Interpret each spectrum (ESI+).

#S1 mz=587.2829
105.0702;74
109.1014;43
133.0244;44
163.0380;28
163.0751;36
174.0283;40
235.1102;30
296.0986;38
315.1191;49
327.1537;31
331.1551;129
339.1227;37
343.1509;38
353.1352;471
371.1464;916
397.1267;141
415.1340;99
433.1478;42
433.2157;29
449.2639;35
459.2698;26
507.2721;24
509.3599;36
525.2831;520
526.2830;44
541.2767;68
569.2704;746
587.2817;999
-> C30H44NaO10+; most likely C30H44O10 as [M+Na]+. No structure assigned. Observed at 11.6 min.
Fragment ions: 105.0702 C8H9+; 109.1014 C8H13+; 315.1191 C16H20NaO5+; 343.1509 C18H24NaO5+; 353.1352 C19H22NaO5+; 371.1464 C19H24NaO6+; 397.1267 C20H22NaO7+; 525.2831 C29H42NaO7+ (loss of CH2O3); 541.2767 C29H42NaO8+ (loss of CH2O2); 569.2704 C30H42NaO9+ (loss of H2O); 587.2817 C30H44NaO10+ precursor

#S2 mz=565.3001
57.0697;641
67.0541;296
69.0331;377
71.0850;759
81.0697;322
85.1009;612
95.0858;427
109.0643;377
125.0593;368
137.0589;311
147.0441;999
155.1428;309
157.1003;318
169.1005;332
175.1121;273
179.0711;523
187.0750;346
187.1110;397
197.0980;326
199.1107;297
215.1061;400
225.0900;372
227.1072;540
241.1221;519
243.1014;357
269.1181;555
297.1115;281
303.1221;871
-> The ion is C30H45O10+. Observed at 11.6 min.
Fragment ions: 57.0697 C4H9+; 67.0541 C5H7+; 69.0331 C4H5O+; 71.0850 C5H11+; 81.0697 C6H9+; 85.1009 C6H13+; 95.0858 C7H11+; 109.0643 C7H9O+; 125.0593 C7H9O2+; 137.0589 C8H9O2+; 147.0441 C9H7O2+; 155.1428 C10H19O+; 157.1003 C12H13+; 169.1005 C13H13+; 175.1121 C12H15O+; 187.0750 C12H11O2+; 187.1110 C13H15O+; 199.1107 C14H15O+; 215.1061 C14H15O2+; 225.0900 C15H13O2+; 227.1072 C15H15O2+; 241.1221 C16H17O2+; 243.1014 C15H15O3+; 297.1115 C18H17O4+; 303.1221 C17H19O5+

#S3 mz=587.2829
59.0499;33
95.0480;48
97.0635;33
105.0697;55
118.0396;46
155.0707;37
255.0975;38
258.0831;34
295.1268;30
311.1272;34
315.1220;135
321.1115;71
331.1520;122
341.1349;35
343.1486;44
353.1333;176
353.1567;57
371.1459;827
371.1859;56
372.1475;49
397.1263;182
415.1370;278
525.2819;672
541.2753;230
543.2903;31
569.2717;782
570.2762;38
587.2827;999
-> C30H44NaO10+; most likely C30H44O10 as [M+Na]+. No structure assigned. Observed at 11.6 min.
Fragment ions: 59.0499 C3H7O+; 105.0697 C8H9+; 155.0707 C8H11O3+; 311.1272 C19H19O4+; 315.1220 C18H19O5+; 321.1115 C20H17O4+; 331.1520 C17H24NaO5+; 341.1349 C18H22NaO5+; 353.1567 C16H26NaO7+; 371.1459 C19H24NaO6+; 371.1859 C22H27O5+; 397.1263 C20H22NaO7+; 415.1370 C20H24NaO8+; 525.2819 C29H42NaO7+ (loss of CH2O3); 541.2753 C29H42NaO8+ (loss of CH2O2); 569.2717 C30H42NaO9+ (loss of H2O); 587.2827 C30H44NaO10+ precursor

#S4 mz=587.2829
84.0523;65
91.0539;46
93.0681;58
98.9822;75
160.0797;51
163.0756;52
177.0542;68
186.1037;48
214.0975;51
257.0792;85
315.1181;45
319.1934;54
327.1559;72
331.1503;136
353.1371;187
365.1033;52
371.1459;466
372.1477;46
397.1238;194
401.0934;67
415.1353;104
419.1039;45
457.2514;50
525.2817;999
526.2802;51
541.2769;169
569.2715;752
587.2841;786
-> C30H44NaO10+; most likely C30H44O10 as [M+Na]+. No structure assigned. Observed at 11.7 min.
Fragment ions: 91.0539 C7H7+; 163.0756 C10H11O2+; 177.0542 C10H9O3+; 327.1559 C18H24NaO4+; 331.1503 C17H24NaO5+; 371.1459 C19H24NaO6+; 397.1238 C20H22NaO7+; 415.1353 C20H24NaO8+; 525.2817 C29H42NaO7+ (loss of CH2O3); 541.2769 C29H42NaO8+ (loss of CH2O2); 569.2715 C30H42NaO9+ (loss of H2O); 587.2841 C30H44NaO10+ precursor

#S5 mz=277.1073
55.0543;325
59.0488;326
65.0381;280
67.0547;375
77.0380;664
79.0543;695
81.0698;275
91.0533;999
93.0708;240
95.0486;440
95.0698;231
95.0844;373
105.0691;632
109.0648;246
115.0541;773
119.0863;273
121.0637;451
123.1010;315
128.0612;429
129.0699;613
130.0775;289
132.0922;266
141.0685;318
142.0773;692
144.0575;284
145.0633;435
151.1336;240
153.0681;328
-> C15H17O5+; most likely C15H16O5 as [M+H]+. No structure assigned. Observed at 11.7 min.
Fragment ions: 55.0543 C4H7+; 59.0488 C3H7O+; 65.0381 C5H5+; 67.0547 C5H7+; 77.0380 C6H5+; 79.0543 C6H7+; 81.0698 C6H9+; 91.0533 C7H7+; 95.0486 C6H7O+; 105.0691 C8H9+; 109.0648 C7H9O+; 115.0541 C9H7+; 119.0863 C9H11+; 121.0637 C8H9O+; 128.0612 C10H8+•; 129.0699 C10H9+; 130.0775 C10H10+•; 132.0922 C10H12+•; 142.0773 C11H10+•; 144.0575 C10H8O+•

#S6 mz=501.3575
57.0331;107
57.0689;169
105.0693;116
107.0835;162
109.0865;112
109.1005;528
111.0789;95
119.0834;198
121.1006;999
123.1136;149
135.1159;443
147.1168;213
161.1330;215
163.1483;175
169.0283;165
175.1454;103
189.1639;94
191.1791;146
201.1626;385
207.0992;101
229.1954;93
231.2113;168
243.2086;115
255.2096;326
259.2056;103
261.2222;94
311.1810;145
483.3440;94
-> The ion is C31H49O5+. Observed at 11.7 min.
Fragment ions: 57.0331 C3H5O+; 57.0689 C4H9+; 105.0693 C8H9+; 109.1005 C8H13+; 121.1006 C9H13+; 135.1159 C10H15+; 147.1168 C11H15+; 161.1330 C12H17+; 163.1483 C12H19+; 189.1639 C14H21+; 191.1791 C14H23+; 201.1626 C15H21+; 229.1954 C17H25+; 231.2113 C17H27+; 255.2096 C19H27+; 259.2056 C18H27O+

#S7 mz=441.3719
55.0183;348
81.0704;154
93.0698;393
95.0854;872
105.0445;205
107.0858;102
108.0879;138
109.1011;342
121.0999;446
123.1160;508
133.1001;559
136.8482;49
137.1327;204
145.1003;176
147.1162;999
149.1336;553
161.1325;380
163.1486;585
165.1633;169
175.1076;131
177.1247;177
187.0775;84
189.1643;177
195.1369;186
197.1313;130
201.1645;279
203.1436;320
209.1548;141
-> The ion is C30H49O2+. Observed at 11.8 min.
Fragment ions: 55.0183 C3H3O+; 81.0704 C6H9+; 93.0698 C7H9+; 95.0854 C7H11+; 107.0858 C8H11+; 109.1011 C8H13+; 123.1160 C9H15+; 133.1001 C10H13+; 137.1327 C10H17+; 145.1003 C11H13+; 147.1162 C11H15+; 161.1325 C12H17+; 163.1486 C12H19+; 165.1633 C12H21+; 189.1643 C14H21+; 195.1369 C12H19O2+; 197.1313 C15H17+; 201.1645 C15H21+; 203.1436 C14H19O+

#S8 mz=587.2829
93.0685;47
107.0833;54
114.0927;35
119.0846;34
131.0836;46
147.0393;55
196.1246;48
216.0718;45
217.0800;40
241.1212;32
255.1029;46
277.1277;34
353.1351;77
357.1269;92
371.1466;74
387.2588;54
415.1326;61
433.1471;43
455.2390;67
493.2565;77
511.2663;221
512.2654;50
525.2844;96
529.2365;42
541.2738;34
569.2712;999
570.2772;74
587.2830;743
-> The ion is C30H44NaO10+. Observed at 11.8 min.
Fragment ions: 353.1351 C19H22NaO5+; 371.1466 C19H24NaO6+; 455.2390 C25H36NaO6+; 511.2663 C28H40NaO7+ (loss of C2H4O3); 569.2712 C30H42NaO9+ (loss of H2O); 587.2830 C30H44NaO10+ precursor

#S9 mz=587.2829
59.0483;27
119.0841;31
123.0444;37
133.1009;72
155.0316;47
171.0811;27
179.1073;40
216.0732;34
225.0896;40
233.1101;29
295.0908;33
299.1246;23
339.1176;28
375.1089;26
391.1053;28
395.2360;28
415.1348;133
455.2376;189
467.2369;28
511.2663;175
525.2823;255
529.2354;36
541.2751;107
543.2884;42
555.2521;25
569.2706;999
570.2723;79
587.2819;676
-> C30H44NaO10+; most likely C30H44O10 as [M+Na]+. No structure assigned. Observed at 11.8 min.
Fragment ions: 133.1009 C10H13+; 155.0316 C5H8NaO4+; 179.1073 C11H15O2+; 415.1348 C20H24NaO8+; 511.2663 C28H40NaO7+ (loss of C2H4O3); 525.2823 C29H42NaO7+ (loss of CH2O3); 541.2751 C29H42NaO8+ (loss of CH2O2); 569.2706 C30H42NaO9+ (loss of H2O); 587.2819 C30H44NaO10+ precursor

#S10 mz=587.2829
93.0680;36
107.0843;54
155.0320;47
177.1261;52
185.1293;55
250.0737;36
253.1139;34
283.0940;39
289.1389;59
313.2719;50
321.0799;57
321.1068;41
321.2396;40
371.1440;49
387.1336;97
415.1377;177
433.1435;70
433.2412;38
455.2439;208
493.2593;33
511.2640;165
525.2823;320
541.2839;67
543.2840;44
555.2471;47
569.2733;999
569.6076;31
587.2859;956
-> Formula only (level 4): C26H35FN10O5, [M+H]+. Observed at 11.9 min.
Fragment ions: 415.1377 C16H16FN10O3+; 525.2823 C25H34FN10O2+ (loss of CH2O3); 569.2733 C26H34FN10O4+ (loss of H2O); 587.2859 C26H36FN10O5+ precursor

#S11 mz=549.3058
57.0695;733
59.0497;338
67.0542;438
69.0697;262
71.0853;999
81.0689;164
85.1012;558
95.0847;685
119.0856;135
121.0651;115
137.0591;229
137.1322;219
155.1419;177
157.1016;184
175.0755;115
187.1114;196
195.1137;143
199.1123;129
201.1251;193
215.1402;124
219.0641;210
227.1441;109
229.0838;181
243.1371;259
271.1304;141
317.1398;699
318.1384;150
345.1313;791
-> C30H45O9+; most likely C30H44O9 as [M+H]+. No structure assigned. Observed at 12.2 min.
Fragment ions: 57.0695 C4H9+; 59.0497 C3H7O+; 67.0542 C5H7+; 69.0697 C5H9+; 71.0853 C5H11+; 81.0689 C6H9+; 85.1012 C6H13+; 95.0847 C7H11+; 119.0856 C9H11+; 121.0651 C8H9O+; 137.0591 C8H9O2+; 137.1322 C10H17+; 155.1419 C10H19O+; 157.1016 C12H13+; 175.0755 C11H11O2+; 187.1114 C13H15O+; 199.1123 C14H15O+; 219.0641 C12H11O4+; 243.1371 C16H19O2+

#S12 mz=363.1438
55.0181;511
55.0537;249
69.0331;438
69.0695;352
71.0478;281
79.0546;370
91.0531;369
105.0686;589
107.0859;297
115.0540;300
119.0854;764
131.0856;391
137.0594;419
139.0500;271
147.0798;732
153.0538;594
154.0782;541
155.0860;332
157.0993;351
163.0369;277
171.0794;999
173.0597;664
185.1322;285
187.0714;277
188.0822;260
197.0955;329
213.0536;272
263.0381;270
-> C19H23O7+; most likely C19H22O7 as [M+H]+. No structure assigned. Observed at 12.4 min.
Fragment ions: 55.0181 C3H3O+; 55.0537 C4H7+; 69.0331 C4H5O+; 69.0695 C5H9+; 79.0546 C6H7+; 107.0859 C8H11+; 115.0540 C9H7+; 119.0854 C9H11+; 131.0856 C10H11+; 137.0594 C8H9O2+; 147.0798 C10H11O+; 153.0538 C8H9O3+; 154.0782 C12H10+•; 155.0860 C12H11+; 171.0794 C12H11O+; 173.0597 C11H9O2+; 185.1322 C14H17+; 188.0822 C12H12O2+•; 197.0955 C14H13O+; 213.0536 C13H9O3+

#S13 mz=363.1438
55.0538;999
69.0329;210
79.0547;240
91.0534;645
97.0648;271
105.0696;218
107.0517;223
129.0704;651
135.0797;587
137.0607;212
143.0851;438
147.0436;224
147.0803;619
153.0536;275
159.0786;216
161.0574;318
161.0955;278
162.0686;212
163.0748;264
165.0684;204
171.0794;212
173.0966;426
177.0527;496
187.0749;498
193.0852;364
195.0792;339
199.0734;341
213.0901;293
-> C19H23O7+; most likely C19H22O7 as [M+H]+. No structure assigned. Observed at 12.4 min.
Fragment ions: 55.0538 C4H7+; 69.0329 C4H5O+; 79.0547 C6H7+; 91.0534 C7H7+; 97.0648 C6H9O+; 105.0696 C8H9+; 129.0704 C10H9+; 135.0797 C9H11O+; 143.0851 C11H11+; 147.0436 C9H7O2+; 147.0803 C10H11O+; 153.0536 C8H9O3+; 161.0955 C11H13O+; 163.0748 C10H11O2+; 171.0794 C12H11O+; 173.0966 C12H13O+; 187.0749 C12H11O2+; 193.0852 C11H13O3+; 213.0901 C14H13O2+

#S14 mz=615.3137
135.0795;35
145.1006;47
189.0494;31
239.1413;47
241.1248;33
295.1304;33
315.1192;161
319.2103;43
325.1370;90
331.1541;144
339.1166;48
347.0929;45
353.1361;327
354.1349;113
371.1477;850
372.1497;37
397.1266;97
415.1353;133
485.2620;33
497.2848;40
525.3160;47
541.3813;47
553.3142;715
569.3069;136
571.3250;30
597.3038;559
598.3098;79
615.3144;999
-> C32H48NaO10+; most likely C32H48O10 as [M+Na]+. No structure assigned. Observed at 12.6 min.
Fragment ions: 135.0795 C9H11O+; 145.1006 C11H13+; 239.1413 C15H20NaO+; 315.1192 C16H20NaO5+; 319.2103 C16H31O6+; 331.1541 C19H23O5+; 353.1361 C19H22NaO5+; 371.1477 C21H23O6+; 397.1266 C20H22NaO7+; 415.1353 C20H24NaO8+; 525.3160 C30H46NaO6+ (loss of C2H2O4); 553.3142 C31H46NaO7+ (loss of CH2O3); 569.3069 C31H46NaO8+ (loss of CH2O2); 597.3038 C32H46NaO9+ (loss of H2O); 615.3144 C32H48NaO10+ precursor

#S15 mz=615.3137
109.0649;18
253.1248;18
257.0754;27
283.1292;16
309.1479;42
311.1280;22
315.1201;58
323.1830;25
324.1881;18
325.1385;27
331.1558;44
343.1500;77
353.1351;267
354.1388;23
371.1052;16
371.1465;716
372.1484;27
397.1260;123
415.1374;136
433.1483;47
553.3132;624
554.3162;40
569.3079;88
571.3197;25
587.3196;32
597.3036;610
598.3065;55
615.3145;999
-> C32H48NaO10+; most likely C32H48O10 as [M+Na]+. No structure assigned. Observed at 12.7 min.
Fragment ions: 309.1479 C20H21O3+; 315.1201 C16H20NaO5+; 343.1500 C18H24NaO5+; 353.1351 C19H22NaO5+; 371.1465 C19H24NaO6+; 397.1260 C20H22NaO7+; 415.1374 C20H24NaO8+; 433.1483 C22H25O9+; 553.3132 C31H46NaO7+ (loss of CH2O3); 569.3079 C31H46NaO8+ (loss of CH2O2); 587.3196 C31H48NaO9+ (loss of CO); 597.3036 C32H46NaO9+ (loss of H2O); 615.3145 C32H48NaO10+ precursor

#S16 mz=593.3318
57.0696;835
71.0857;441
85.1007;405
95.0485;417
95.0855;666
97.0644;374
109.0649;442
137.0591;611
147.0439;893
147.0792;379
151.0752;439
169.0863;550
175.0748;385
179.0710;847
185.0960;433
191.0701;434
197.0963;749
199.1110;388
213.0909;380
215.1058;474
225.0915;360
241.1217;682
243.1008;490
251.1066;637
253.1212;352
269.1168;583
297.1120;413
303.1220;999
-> The ion is C32H49O10+. Observed at 12.7 min.
Fragment ions: 57.0696 C4H9+; 71.0857 C5H11+; 85.1007 C6H13+; 95.0485 C6H7O+; 95.0855 C7H11+; 97.0644 C6H9O+; 109.0649 C7H9O+; 137.0591 C8H9O2+; 147.0439 C9H7O2+; 151.0752 C9H11O2+; 169.0863 C9H13O3+; 175.0748 C11H11O2+; 179.0710 C10H11O3+; 185.0960 C13H13O+; 191.0701 C11H11O3+; 197.0963 C14H13O+; 199.1110 C14H15O+; 213.0909 C14H13O2+; 215.1058 C14H15O2+; 225.0915 C15H13O2+; 241.1217 C16H17O2+; 243.1008 C15H15O3+; 251.1066 C17H15O2+; 253.1212 C17H17O2+; 269.1168 C17H17O3+; 297.1120 C18H17O4+; 303.1220 C17H19O5+

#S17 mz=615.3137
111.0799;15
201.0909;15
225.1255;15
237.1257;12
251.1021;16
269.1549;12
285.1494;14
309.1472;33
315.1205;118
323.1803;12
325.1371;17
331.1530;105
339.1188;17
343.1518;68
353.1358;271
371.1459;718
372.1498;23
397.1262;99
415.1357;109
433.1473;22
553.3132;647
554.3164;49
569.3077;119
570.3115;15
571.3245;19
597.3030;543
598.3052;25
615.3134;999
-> C32H48NaO10+; most likely C32H48O10 as [M+Na]+. No structure assigned. Observed at 12.7 min.
Fragment ions: 309.1472 C20H21O3+; 315.1205 C16H20NaO5+; 331.1530 C19H23O5+; 343.1518 C18H24NaO5+; 353.1358 C19H22NaO5+; 371.1459 C19H24NaO6+; 397.1262 C20H22NaO7+; 415.1357 C20H24NaO8+; 553.3132 C31H46NaO7+ (loss of CH2O3); 569.3077 C31H46NaO8+ (loss of CH2O2); 597.3030 C32H46NaO9+ (loss of H2O); 615.3134 C32H48NaO10+ precursor

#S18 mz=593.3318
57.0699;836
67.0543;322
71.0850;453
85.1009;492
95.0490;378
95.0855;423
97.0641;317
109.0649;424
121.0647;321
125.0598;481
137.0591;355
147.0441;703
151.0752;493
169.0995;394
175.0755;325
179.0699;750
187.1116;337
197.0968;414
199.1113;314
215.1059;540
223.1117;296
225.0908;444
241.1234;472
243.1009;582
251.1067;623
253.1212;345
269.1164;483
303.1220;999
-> The ion is C32H49O10+. Observed at 12.7 min.
Fragment ions: 57.0699 C4H9+; 67.0543 C5H7+; 71.0850 C5H11+; 85.1009 C6H13+; 95.0490 C6H7O+; 95.0855 C7H11+; 97.0641 C6H9O+; 109.0649 C7H9O+; 121.0647 C8H9O+; 125.0598 C7H9O2+; 137.0591 C8H9O2+; 147.0441 C9H7O2+; 151.0752 C9H11O2+; 175.0755 C11H11O2+; 179.0699 C10H11O3+; 187.1116 C13H15O+; 197.0968 C14H13O+; 199.1113 C14H15O+; 215.1059 C14H15O2+; 223.1117 C16H15O+; 225.0908 C15H13O2+; 243.1009 C15H15O3+; 251.1067 C17H15O2+; 253.1212 C17H17O2+; 269.1164 C17H17O3+; 303.1220 C17H19O5+

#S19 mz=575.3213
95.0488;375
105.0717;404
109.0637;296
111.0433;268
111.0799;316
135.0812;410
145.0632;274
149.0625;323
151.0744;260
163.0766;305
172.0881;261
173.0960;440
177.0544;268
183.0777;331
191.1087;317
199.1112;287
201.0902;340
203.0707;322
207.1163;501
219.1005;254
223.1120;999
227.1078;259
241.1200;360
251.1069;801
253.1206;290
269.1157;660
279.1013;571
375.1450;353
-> The ion is C32H47O9+. This ion alone may not settle the call. Observed at 12.7 min.
Fragment ions: 95.0488 C6H7O+; 109.0637 C7H9O+; 111.0433 C6H7O2+; 111.0799 C7H11O+; 135.0812 C9H11O+; 151.0744 C9H11O2+; 172.0881 C12H12O+•; 173.0960 C12H13O+; 177.0544 C10H9O3+; 199.1112 C14H15O+; 201.0902 C13H13O2+; 203.0707 C12H11O3+; 207.1163 C16H15+; 219.1005 C13H15O3+; 223.1120 C16H15O+; 251.1069 C17H15O2+; 279.1013 C18H15O3+

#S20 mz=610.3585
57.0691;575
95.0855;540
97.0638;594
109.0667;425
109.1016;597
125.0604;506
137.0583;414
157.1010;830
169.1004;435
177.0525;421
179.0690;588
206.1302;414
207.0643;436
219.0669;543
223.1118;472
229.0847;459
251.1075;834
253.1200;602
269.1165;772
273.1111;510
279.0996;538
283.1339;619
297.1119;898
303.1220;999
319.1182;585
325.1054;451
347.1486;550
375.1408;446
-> The ion is C32H52NO10+. This ion alone may not settle the call. Observed at 12.7 min.
Fragment ions: 57.0691 C4H9+; 95.0855 C7H11+; 97.0638 C6H9O+; 109.1016 C8H13+; 125.0604 C7H9O2+; 157.1010 C12H13+; 169.1004 C13H13+; 206.1302 C13H18O2+•; 207.0643 C11H11O4+; 219.0669 C15H9NO+•; 223.1118 C16H15O+; 229.0847 C14H13O3+; 269.1165 C17H17O3+; 273.1111 C16H17O4+; 297.1119 C18H17O4+; 303.1220 C17H19O5+; 319.1182 C17H19O6+; 325.1054 C19H17O5+; 347.1486 C19H23O6+

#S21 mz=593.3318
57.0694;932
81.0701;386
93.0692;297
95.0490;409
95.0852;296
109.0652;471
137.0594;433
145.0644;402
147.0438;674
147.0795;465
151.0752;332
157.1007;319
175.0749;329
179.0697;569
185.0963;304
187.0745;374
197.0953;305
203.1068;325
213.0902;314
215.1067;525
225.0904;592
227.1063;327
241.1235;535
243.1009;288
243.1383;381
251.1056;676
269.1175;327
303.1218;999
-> The ion is C32H49O10+. Observed at 12.7 min.
Fragment ions: 57.0694 C4H9+; 81.0701 C6H9+; 93.0692 C7H9+; 95.0490 C6H7O+; 95.0852 C7H11+; 109.0652 C7H9O+; 137.0594 C8H9O2+; 145.0644 C10H9O+; 147.0438 C9H7O2+; 147.0795 C10H11O+; 151.0752 C9H11O2+; 157.1007 C12H13+; 175.0749 C11H11O2+; 179.0697 C10H11O3+; 185.0963 C13H13O+; 187.0745 C12H11O2+; 197.0953 C14H13O+; 203.1068 C13H15O2+; 213.0902 C14H13O2+; 215.1067 C14H15O2+; 225.0904 C15H13O2+; 227.1063 C15H15O2+; 243.1009 C15H15O3+; 243.1383 C16H19O2+; 251.1056 C17H15O2+; 269.1175 C17H17O3+; 303.1218 C17H19O5+

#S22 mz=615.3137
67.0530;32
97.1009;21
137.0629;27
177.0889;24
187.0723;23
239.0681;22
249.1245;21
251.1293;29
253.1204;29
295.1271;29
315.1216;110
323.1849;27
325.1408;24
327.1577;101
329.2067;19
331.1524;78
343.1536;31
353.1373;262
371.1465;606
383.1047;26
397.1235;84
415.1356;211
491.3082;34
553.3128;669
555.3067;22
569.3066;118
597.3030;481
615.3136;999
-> C32H48NaO10+; most likely C32H48O10 as [M+Na]+. No structure assigned. Observed at 12.7 min.
Fragment ions: 253.1204 C15H18NaO2+; 315.1216 C18H19O5+; 323.1849 C18H27O5+; 327.1577 C20H23O4+; 343.1536 C20H23O5+; 371.1465 C19H24NaO6+; 415.1356 C20H24NaO8+; 553.3128 C31H46NaO7+ (loss of CH2O3); 569.3066 C31H46NaO8+ (loss of CH2O2); 597.3030 C32H46NaO9+ (loss of H2O); 615.3136 C32H48NaO10+ precursor

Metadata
Source: Austrobuxus carunculatus
Study design: Ethyl acetate extract of Austrobuxus carunculatus fruit was analysed by data-dependent LC-MS/MS in positive ionisation mode for natural product profiling. No comparison groups are defined.
Preparation in this study: Fruit extracted with ethyl acetate; Agilent 6540 Q-TOF LC-MS/MS, DDA, positive ionisation.
Material: fruit
Method: Agilent 6540 Q-TOF, DDA, positive mode
Extract: ethyl acetate
Project: Austrobuxus carunculatus submission
